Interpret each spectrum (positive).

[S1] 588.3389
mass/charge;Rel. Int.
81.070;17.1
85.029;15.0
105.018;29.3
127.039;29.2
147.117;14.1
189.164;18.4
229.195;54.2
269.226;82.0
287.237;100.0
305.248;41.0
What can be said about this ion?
C29H50NO11+; most likely C29H46O11 as [M+NH4]+. No structure assigned. Likely class: Prenol lipids. Retention 6.2 min.
Annotated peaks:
81.070 C6H9+
85.029 C4H5O2+
105.018 C3H5O4+
127.039 C6H7O3+
147.117 C11H15+
189.164 C14H21+
229.195 C17H25+
269.226 C20H29+
287.237 C20H31O+
305.248 C20H33O2+

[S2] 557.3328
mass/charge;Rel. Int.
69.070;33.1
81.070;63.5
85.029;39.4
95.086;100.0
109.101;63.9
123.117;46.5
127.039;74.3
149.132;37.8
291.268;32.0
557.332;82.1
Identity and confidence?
Ion formula C29H49O10+; adduct and structure open. Likely class: Prenol lipids. Retention 6.2 min.
Annotated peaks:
69.070 C5H9+
81.070 C6H9+
85.029 C4H5O2+
95.086 C7H11+
109.101 C8H13+
123.117 C9H15+
127.039 C6H7O3+
149.132 C11H17+
291.268 C20H35O+
557.332 C29H49O10+ (precursor)

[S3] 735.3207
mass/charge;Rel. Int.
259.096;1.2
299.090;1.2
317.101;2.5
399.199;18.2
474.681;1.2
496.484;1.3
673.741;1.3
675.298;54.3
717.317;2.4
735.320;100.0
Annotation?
Ion formula C35H52NaO15+; adduct and structure open. Retention 6.6 min.
Annotated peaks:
317.101 C15H18NaO6+
399.199 C18H32NaO8+
675.298 C33H48NaO13+
735.320 C35H52NaO15+ (precursor)

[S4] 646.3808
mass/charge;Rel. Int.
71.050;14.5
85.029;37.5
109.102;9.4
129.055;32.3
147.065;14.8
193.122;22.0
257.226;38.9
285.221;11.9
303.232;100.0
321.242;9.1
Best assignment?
C32H56NO12+; most likely C32H52O12 as [M+NH4]+. No structure assigned. Retention 6.4 min.
Annotated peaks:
71.050 C4H7O+
85.029 C4H5O2+
109.102 C8H13+
129.055 C6H9O3+
147.065 C6H11O4+
193.122 C12H17O2+
257.226 C19H29+
285.221 C20H29O+
303.232 C20H31O2+
321.242 C20H33O3+

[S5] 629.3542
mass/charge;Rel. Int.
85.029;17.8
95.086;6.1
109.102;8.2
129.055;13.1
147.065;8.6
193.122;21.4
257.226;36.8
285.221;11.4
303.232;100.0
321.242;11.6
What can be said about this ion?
Ion formula C32H53O12+; adduct and structure open. Retention 6.4 min.
Annotated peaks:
85.029 C4H5O2+
95.086 C7H11+
109.102 C8H13+
129.055 C6H9O3+
147.065 C6H11O4+
193.122 C12H17O2+
257.226 C19H29+
285.221 C20H29O+
303.232 C20H31O2+
321.242 C20H33O3+

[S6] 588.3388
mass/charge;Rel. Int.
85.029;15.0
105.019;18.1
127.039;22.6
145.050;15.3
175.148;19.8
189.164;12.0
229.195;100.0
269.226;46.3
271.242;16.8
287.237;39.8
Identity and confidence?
C29H50NO11+; most likely C29H46O11 as [M+NH4]+. No structure assigned. Likely class: Prenol lipids. Retention 6.2 min.
Annotated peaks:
85.029 C4H5O2+
105.019 C3H5O4+
127.039 C6H7O3+
145.050 C6H9O4+
175.148 C13H19+
189.164 C14H21+
229.195 C17H25+
269.226 C20H29+
271.242 C20H31+
287.237 C20H31O+

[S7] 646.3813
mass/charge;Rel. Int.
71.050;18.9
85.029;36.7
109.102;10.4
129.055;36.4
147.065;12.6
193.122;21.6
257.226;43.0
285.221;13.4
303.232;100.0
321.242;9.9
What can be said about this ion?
C32H56NO12+; most likely C32H52O12 as [M+NH4]+. No structure assigned. Retention 6.4 min.
Annotated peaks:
71.050 C4H7O+
85.029 C4H5O2+
109.102 C8H13+
129.055 C6H9O3+
147.065 C6H11O4+
193.122 C12H17O2+
257.226 C19H29+
285.221 C20H29O+
303.232 C20H31O2+
321.242 C20H33O3+

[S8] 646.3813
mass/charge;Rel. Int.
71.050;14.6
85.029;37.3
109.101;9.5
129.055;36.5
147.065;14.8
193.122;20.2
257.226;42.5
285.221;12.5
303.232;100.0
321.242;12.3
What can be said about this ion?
C32H56NO12+; most likely C32H52O12 as [M+NH4]+. No structure assigned. Retention 6.4 min.
Annotated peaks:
71.050 C4H7O+
85.029 C4H5O2+
109.101 C8H13+
129.055 C6H9O3+
147.065 C6H11O4+
193.122 C12H17O2+
257.226 C19H29+
285.221 C20H29O+
303.232 C20H31O2+
321.242 C20H33O3+

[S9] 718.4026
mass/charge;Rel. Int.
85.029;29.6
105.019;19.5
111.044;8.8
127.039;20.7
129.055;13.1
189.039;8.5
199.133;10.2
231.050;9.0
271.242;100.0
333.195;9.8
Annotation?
C35H60NO14+; most likely C35H56O14 as [M+NH4]+. No structure assigned. Likely class: Prenol lipids. Retention 6.2 min.
Annotated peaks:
85.029 C4H5O2+
105.019 C3H5O4+
111.044 C6H7O2+
127.039 C6H7O3+
129.055 C6H9O3+
189.039 C7H9O6+
199.133 C11H19O3+
231.050 C9H11O7+
271.242 C20H31+

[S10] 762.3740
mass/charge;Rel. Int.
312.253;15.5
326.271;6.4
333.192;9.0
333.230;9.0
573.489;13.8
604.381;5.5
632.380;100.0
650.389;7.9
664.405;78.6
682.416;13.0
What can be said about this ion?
Not annotated. Retention 6.3 min.

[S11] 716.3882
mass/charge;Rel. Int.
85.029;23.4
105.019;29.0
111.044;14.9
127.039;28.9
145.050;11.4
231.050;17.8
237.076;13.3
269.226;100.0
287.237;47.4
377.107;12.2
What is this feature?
C35H58NO14+; most likely C35H54O14 as [M+NH4]+. No structure assigned. Likely class: Prenol lipids. Retention 6.3 min.
Annotated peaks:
85.029 C4H5O2+
105.019 C3H5O4+
111.044 C6H7O2+
127.039 C6H7O3+
145.050 C6H9O4+
231.050 C9H11O7+
237.076 C12H13O5+
269.226 C20H29+
287.237 C20H31O+
377.107 C15H21O11+

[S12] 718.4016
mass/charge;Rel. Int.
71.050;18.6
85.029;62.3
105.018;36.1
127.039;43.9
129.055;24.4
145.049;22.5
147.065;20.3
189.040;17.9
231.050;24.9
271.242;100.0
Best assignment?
C35H60NO14+; most likely C35H56O14 as [M+NH4]+. No structure assigned. Likely class: Prenol lipids. Retention 6.5 min.
Annotated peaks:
71.050 C4H7O+
85.029 C4H5O2+
105.018 C3H5O4+
127.039 C6H7O3+
129.055 C6H9O3+
145.049 C6H9O4+
147.065 C6H11O4+
189.040 C7H9O6+
231.050 C9H11O7+
271.242 C20H31+

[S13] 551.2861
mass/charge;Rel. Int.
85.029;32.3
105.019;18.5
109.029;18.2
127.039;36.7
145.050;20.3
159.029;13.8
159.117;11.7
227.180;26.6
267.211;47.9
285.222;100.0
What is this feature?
Ion formula C29H43O10+; adduct and structure open. Retention 6.5 min.
Annotated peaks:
85.029 C4H5O2+
105.019 C3H5O4+
109.029 C6H5O2+
127.039 C6H7O3+
145.050 C6H9O4+
159.029 C6H7O5+
159.117 C12H15+
227.180 C17H23+
267.211 C20H27+
285.222 C20H29O+

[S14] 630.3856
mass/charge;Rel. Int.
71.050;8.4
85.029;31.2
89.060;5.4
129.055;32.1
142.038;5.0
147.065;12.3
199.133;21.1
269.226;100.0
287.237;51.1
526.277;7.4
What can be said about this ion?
C32H56NO11+; most likely C32H52O11 as [M+NH4]+. No structure assigned. Likely class: Prenol lipids. Retention 6.1 min.
Annotated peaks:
71.050 C4H7O+
85.029 C4H5O2+
89.060 C4H9O2+
129.055 C6H9O3+
147.065 C6H11O4+
199.133 C11H19O3+
269.226 C20H29+
287.237 C20H31O+

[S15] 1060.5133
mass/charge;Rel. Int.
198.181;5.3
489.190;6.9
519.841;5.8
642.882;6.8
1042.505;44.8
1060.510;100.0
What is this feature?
Unknown. Retention 6.5 min.

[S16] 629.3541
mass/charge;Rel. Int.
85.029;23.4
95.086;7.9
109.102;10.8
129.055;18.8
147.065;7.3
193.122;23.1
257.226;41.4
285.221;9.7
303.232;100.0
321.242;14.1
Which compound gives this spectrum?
Ion formula C32H53O12+; adduct and structure open. Retention 6.4 min.
Annotated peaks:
85.029 C4H5O2+
95.086 C7H11+
109.102 C8H13+
129.055 C6H9O3+
147.065 C6H11O4+
193.122 C12H17O2+
257.226 C19H29+
285.221 C20H29O+
303.232 C20H31O2+
321.242 C20H33O3+

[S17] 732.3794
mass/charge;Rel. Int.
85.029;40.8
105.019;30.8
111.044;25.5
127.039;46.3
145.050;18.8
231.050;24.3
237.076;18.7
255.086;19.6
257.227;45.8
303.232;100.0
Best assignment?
C35H58NO15+; most likely C35H54O15 as [M+NH4]+. No structure assigned. Likely class: Prenol lipids. Retention 6.5 min.
Annotated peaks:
85.029 C4H5O2+
105.019 C3H5O4+
111.044 C6H7O2+
127.039 C6H7O3+
145.050 C6H9O4+
231.050 C9H11O7+
237.076 C12H13O5+
255.086 C12H15O6+
257.227 C19H29+
303.232 C20H31O2+

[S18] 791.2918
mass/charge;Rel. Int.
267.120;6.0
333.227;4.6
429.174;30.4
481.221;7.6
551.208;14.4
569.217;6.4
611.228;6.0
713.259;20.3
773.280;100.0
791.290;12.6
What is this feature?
Unknown. Retention 6.2 min.

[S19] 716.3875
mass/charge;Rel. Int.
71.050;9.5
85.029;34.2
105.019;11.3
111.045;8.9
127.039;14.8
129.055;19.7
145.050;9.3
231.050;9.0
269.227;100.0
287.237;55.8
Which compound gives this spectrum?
C35H58NO14+; most likely C35H54O14 as [M+NH4]+. No structure assigned. Retention 6.4 min.
Annotated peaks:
71.050 C4H7O+
85.029 C4H5O2+
105.019 C3H5O4+
111.045 C6H7O2+
127.039 C6H7O3+
129.055 C6H9O3+
145.050 C6H9O4+
231.050 C9H11O7+
269.227 C20H29+
287.237 C20H31O+

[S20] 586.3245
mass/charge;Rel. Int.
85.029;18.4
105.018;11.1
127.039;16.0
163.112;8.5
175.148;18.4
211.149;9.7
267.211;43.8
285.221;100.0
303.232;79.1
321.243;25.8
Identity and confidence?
C29H48NO11+; most likely C29H44O11 as [M+NH4]+. No structure assigned. Retention 6.4 min.
Annotated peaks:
85.029 C4H5O2+
105.018 C3H5O4+
127.039 C6H7O3+
163.112 C11H15O+
175.148 C13H19+
211.149 C16H19+
267.211 C20H27+
285.221 C20H29O+
303.232 C20H31O2+
321.243 C20H33O3+

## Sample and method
Source: Stokesia
MS platform: Orbitrap Fusion
Study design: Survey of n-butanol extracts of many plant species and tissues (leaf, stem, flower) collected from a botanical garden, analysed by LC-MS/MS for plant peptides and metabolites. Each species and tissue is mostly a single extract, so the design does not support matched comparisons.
Setting: botanical garden, adult live plants
Material: leaf
Study: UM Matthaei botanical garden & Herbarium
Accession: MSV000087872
